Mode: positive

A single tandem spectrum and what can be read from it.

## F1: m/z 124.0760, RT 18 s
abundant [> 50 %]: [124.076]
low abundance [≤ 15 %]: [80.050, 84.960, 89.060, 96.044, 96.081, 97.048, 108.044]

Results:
F1 (124.0760): Ion formula C7H10NO+; adduct and structure open. Confidence 1.00.
Peaks: 80.050 C5H6N+; 96.044 C5H6NO+; 96.081 C6H10N+; 108.044 C6H6NO+; 124.076 C7H10NO+ (precursor)
